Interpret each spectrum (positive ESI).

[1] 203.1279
HIGH (over 50%) at m/z 97.1012 [C7H13+]	125.0961 [C8H13O+].
MID (10 to 50%) at m/z 55.0546 [C4H7+]	67.0545 [C5H7+]	81.0699 [C6H9+]	83.0857 [C6H11+]	95.0856 [C7H11+]	105.0699 [C8H9+]	107.0857 [C8H11+]	119.0858 [C9H11+]	133.1012	135.0803 [C9H11O+]	147.1170	203.1276 [C10H19O4+ (precursor)].
Call: C10H19O4+; most likely C10H18O4 as [M+H]+. No structure assigned. Confidence 0.97. Eluted at 456 s.
Possible structures for C10H18O4 [M+H]+ (probability): 0.19 COC(=O)CCCCCCCC(=O)O; 0.15 Sebacic acid, O=C(O)CCCCCCCCC(=O)O; 0.66 other

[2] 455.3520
HIGH (over 50%) at m/z 455.3528 [C30H47O3+ (precursor)].
MID (10 to 50%) at m/z 69.0702 [C5H9+]	81.0698 [C6H9+]	95.0857 [C7H11+]	107.0855 [C8H11+]	109.1014 [C8H13+]	289.1787 [C18H25O3+]	315.2312 [C21H31O2+].
LOW (up to 10%) at m/z 83.0857 [C6H11+]	121.1011	123.1166 [C9H15+]	155.0101	175.0755 [C11H11O2+]	315.1973.
Call: The ion is C30H47O3+. Confidence 1.00. Eluted at 459 s.

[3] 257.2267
HIGH (over 50%) at m/z 257.2266 [C19H29+ (precursor)].
MID (10 to 50%) at m/z 95.0857 [C7H11+]	109.1012 [C8H13+]	135.1169 [C10H15+]	147.1167 [C11H15+]	149.1324 [C11H17+]	161.1325 [C12H17+]	175.1478 [C13H19+].
LOW (up to 10%) at m/z 81.0701 [C6H9+]	119.0855 [C9H11+]	121.1013	133.1010 [C10H13+]	145.1010 [C11H13+]	201.1635 [C15H21+].
Call: The ion is C19H29+. Confidence 1.00. Eluted at 464 s.

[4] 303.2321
HIGH (over 50%) at m/z 303.2320 [C20H31O2+ (precursor)].
MID (10 to 50%) at m/z 95.0855 [C7H11+]	145.1009 [C11H13+].
LOW (up to 10%) at m/z 57.0704 [C4H9+]	69.0701 [C5H9+]	71.0856 [C5H11+]	81.0702 [C6H9+]	85.0635	91.8676	107.0854 [C8H11+]	121.1008	159.1176 [C12H15+]	171.1171 [C13H15+]	173.0964 [C12H13O+].
Call: The ion is C20H31O2+. Confidence 0.99. Eluted at 465 s.

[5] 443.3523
HIGH (over 50%) at m/z 443.3510 [C29H47O3+ (precursor)].
MID (10 to 50%) at m/z 57.0704 [C4H9+]	69.0702 [C5H9+]	81.0701 [C6H9+]	83.0856 [C6H11+]	95.0855 [C7H11+]	97.1012 [C7H13+]	107.0856 [C8H11+]	109.1012 [C8H13+]	121.1014	123.1167 [C9H15+]	139.0752 [C8H11O2+]	165.0911 [C10H13O2+]	317.2474 [C21H33O2+].
Call: The ion is C29H47O3+. Confidence 1.00. Eluted at 466 s.

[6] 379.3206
HIGH (over 50%) at m/z 71.0859 [C5H11+]	99.0805 [C6H11O+].
MID (10 to 50%) at m/z 67.0545 [C5H7+]	81.0699 [C6H9+]	95.0858 [C7H11+]	107.0856 [C8H11+]	109.1012 [C8H13+]	121.1012	125.0961 [C8H13O+]	163.1118 [C11H15O+]	295.1352	315.1624	333.1711	347.2949 [C23H39O2+].
Call: The ion is C24H43O3+. Confidence 0.98. Eluted at 469 s.

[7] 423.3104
HIGH (over 50%) at m/z 221.1902 [C15H25O+].
MID (10 to 50%) at m/z 71.0858 [C5H11+]	99.0805 [C6H11O+]	275.2007 [C18H27O2+]	293.2115 [C18H29O3+]	373.2741 [C24H37O3+]	391.2843 [C24H39O4+]	423.3104 [C25H43O5+ (precursor)].
LOW (up to 10%) at m/z 81.0701 [C6H9+]	95.0855 [C7H11+]	107.0856 [C8H11+]	109.1011 [C8H13+]	247.2054 [C17H27O+]	355.2628 [C24H35O2+].
Call: Ion formula probably C25H43O5+. Confidence 0.80. Eluted at 472 s.

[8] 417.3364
HIGH (over 50%) at m/z 255.2107 [C19H27+]	273.2213 [C19H29O+].
MID (10 to 50%) at m/z 69.0702 [C5H9+]	147.1168 [C11H15+]	161.1325 [C12H17+]	417.3365 [C27H45O3+ (precursor)].
LOW (up to 10%) at m/z 97.0648 [C6H9O+]	107.0855	115.0752 [C6H11O2+]	121.1009	135.1167 [C10H15+]	145.1013 [C11H13+]	159.1168 [C12H15+]	173.1326 [C13H17+].
Call: Putatively Tigogenin (C27H44O3, [M+H]+): CC1CCC2(OC1)OC1CC3C4CCC5CC(O)CCC5(C)C4CCC3(C)C1C2C. Eluted at 478 s.

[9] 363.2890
HIGH (over 50%) at m/z 179.1430 [C12H19O+]	363.2897 [C23H39O3+ (precursor)].
MID (10 to 50%) at m/z 123.0805 [C8H11O+].
LOW (up to 10%) at m/z 71.0857 [C5H11+]	81.0701 [C6H9+]	90.9766	95.0855 [C7H11+]	107.0854 [C8H11+]	109.0646 [C7H9O+]	109.1013	121.1012	158.9638	193.1588	331.2631 [C22H35O2+].
Call: The ion is C23H39O3+. Likely class: Fatty Acyls. Confidence 0.96. Eluted at 480 s.

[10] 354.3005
HIGH (over 50%) at m/z 354.3004 [C21H40NO3+ (precursor)].
MID (10 to 50%) at m/z 60.0449 [C2H6NO+]	69.0703 [C5H9+]	81.0699 [C6H9+]	83.0856 [C6H11+]	95.0855 [C7H11+]	97.1012 [C7H13+]	142.1593 [C9H20N+]	312.2898 [C19H38NO2+].
LOW (up to 10%) at m/z 109.1011 [C8H13+]	154.1227 [C9H16NO+]	245.2263 [C18H29+]	263.2364 [C18H31O+]	280.2639 [C18H34NO+].
Call: The ion is C21H40NO3+. Likely class: Fatty Acyls. Confidence 1.00. Eluted at 497 s.

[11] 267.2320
HIGH (over 50%) at m/z 95.0856 [C7H11+]	135.1169 [C10H15+]	249.2215 [C17H29O+]	267.2321 [C17H31O2+ (precursor)].
MID (10 to 50%) at m/z 67.0546 [C5H7+]	69.0701 [C5H9+]	79.0545 [C6H7+]	81.0700 [C6H9+]	93.0699 [C7H9+]	107.0856 [C8H11+]	109.1012 [C8H13+]	121.1012	149.1325 [C11H17+]	231.2104 [C17H27+].
Call: The ion is C17H31O2+. Confidence 1.00. Eluted at 497 s.

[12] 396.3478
HIGH (over 50%) at m/z 86.0965 [C5H12N+].
MID (10 to 50%) at m/z 91.8681	132.1020 [C6H14NO2+].
LOW (up to 10%) at m/z 56.0288	69.0703 [C5H9+]	153.9348	158.9906	216.9884.
Call: C24H46NO3+; most likely C24H45NO3 as [M+H]+. No structure assigned. Likely class: Carboxylic acids and derivatives. Confidence 0.94. Eluted at 505 s.

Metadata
Source given for the study: environmental samples
MS platform: Q Exactive
Preparation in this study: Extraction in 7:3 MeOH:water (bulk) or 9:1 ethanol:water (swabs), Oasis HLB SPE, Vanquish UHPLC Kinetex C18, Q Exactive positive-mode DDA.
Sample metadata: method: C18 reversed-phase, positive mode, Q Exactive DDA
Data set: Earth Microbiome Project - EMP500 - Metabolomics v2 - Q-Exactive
